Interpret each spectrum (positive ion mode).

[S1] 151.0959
(45.033,100) "C2H5O+"
(56.050,9)
(67.067,8)
(68.999,6)
(89.061,6)
(94.065,8)
(95.053,14)
(116.061,7)
(121.039,7)
(123.045,7)
Assignment: Ion C6H15O4+, likely [M+H]+ of C6H14O4; structure open. Class: Organooxygen compounds. Retention time: 147 s.
Candidates for C6H14O4 [M+H]+, with the chance of each: Triethylene glycol, OCCOCCOCCO (46%); 2-[2-(methoxymethoxy)ethoxy]ethanol, COCOCCOCCO (3%); something else (51%)

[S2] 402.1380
(85.029,7) "C4H5O2+"
(121.065,5) "C8H9O+"
(137.023,8) "C7H5O3+"
(163.039,27) "C9H7O3+"
(163.059,6)
(177.055,100) "C10H9O3+"
(178.057,18)
(205.048,35) "C11H9O4+"
(223.060,89) "C11H11O5+"
(224.064,12)
Assignment: Ion C17H24NO10+, likely [M+NH4]+ of C17H20O10; structure open. Retention time: 148 s.

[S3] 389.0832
(59.060,8)
(85.028,6) "C4H5O2+"
(133.087,3)
(145.065,4) "C10H9O+"
(149.061,3)
(163.078,3)
(185.042,46) "C6H10NaO5+"
(186.047,4)
(227.031,55) "C11H8NaO4+"
(389.083,100) "precursor"
Assignment: Ion C17H18NaO9+, likely [M+Na]+ of C17H18O9; structure open. Retention time: 155 s.
Candidates for C17H18O9 [M+Na]+, with the chance of each: Psoralenoside, O=C(O)C=Cc1cc2ccoc2cc1OC1OC(CO)C(O)C(O)C1O (18%); CC1=C(O)C(=O)c2c(OC3OC(CO)C(O)C(O)C3O)cccc2C1=O (5%); something else (77%)

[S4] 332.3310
(58.066,13)
(91.054,44) "C7H7+"
(96.099,10)
(103.054,14) "C8H7+"
(119.086,100) "C9H11+"
(131.062,10)
(174.991,11)
(209.188,10)
(247.970,9)
(332.331,45) "precursor"
Assignment: The ion is C23H42N+. Retention time: 315 s.

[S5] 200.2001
(55.053,12)
(57.071,57) "C4H9+"
(71.049,18) "C4H7O+"
(74.059,24) "C3H8NO+"
(88.076,41) "C4H10NO+"
(89.061,12)
(102.092,21) "C5H12NO+ (C7H14 lost)"
(116.108,18)
(144.137,11)
(200.200,100) "precursor"
Assignment: Ion C12H26NO+, likely [M+H]+ of C12H25NO; structure open. Retention time: 376 s.
Candidates for C12H25NO [M+H]+, with the chance of each: Dodecanamide, CCCCCCCCCCCC(N)=O (30%); something else (70%)

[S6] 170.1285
(45.033,10) "C2H5O+"
(59.061,34) "C2H7N2+"
(70.065,40) "C4H8N+"
(71.049,11) "C4H7O+ (C4H9N3 lost)"
(81.069,14) "C6H9+ (C2H7N3O lost)"
(86.066,13)
(111.092,100) "C6H11N2+ (C2H5NO lost)"
(124.084,9)
(128.034,9)
(140.963,13)
Assignment: Ion C8H16N3O+, likely [M+H]+ of C8H15N3O; structure open. Retention time: 880 s.
Candidates for C8H15N3O [M+H]+, with the chance of each: 1-(3-amino-3,8-diazabicyclo[3.2.1]octan-8-yl)ethanone, CC(=O)N1C2CCC1CN(N)C2 (7%); (2,4-dimethylpent-1-en-3-ylideneamino)urea, C=C(C)C(=NNC(N)=O)C(C)C (5%); something else (88%)

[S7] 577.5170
(55.056,17)
(57.071,20) "C4H9+"
(71.085,18) "C5H11+"
(81.075,12)
(83.086,16) "C6H11+"
(85.101,26) "C6H13+"
(95.086,42) "C7H11+"
(109.101,19) "C8H13+"
(127.039,44) "C6H7O3+"
(577.518,100) "precursor"
Assignment: The ion is C37H69O4+. Retention time: 965 s.

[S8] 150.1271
(45.033,14)
(65.039,11) "C5H5+ (C5H11N lost)"
(77.039,11) "C6H5+ (C4H11N lost)"
(91.055,8) "C7H7+ (C3H9N lost)"
(106.065,13) "C7H8N+ (C3H8 lost)"
(120.081,8) "C8H10N+ (C2H6 lost)"
(122.096,21) "C8H12N+ (C2H4 lost)"
(134.096,12) "C9H12N+ (CH4 lost)"
(135.105,9) "C9H13N+•"
(150.127,100) "precursor"
Assignment: The ion is C10H16N+. Class: Pyridines and derivatives. Retention time: 1655 s.
Candidates for C10H16N [M]+, with the chance of each: 1,2-diethyl-5-methylpyridin-1-ium, CCc1ccc(C)c[n+]1CC (14%); ethyl-dimethyl-phenylazanium, CC[N+](C)(C)c1ccccc1 (5%); something else (81%)

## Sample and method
Organism: Nepenthes x ventrata
MS platform: Bruker Daltonics maXis series
Study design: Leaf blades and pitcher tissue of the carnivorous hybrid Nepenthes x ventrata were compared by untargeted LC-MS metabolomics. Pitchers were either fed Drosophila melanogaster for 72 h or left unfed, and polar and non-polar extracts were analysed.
Treatment: fed Drosophila melanogaster
Method: diluted 1:10 injection, positive mode
Extract: non-polar (MTBE)
Time: 72 h
Material: leaf blade
Title: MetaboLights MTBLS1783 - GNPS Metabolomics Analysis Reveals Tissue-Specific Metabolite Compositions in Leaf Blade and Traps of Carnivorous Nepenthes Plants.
Tags: GNPS Metabolomics MetaboLights
Repository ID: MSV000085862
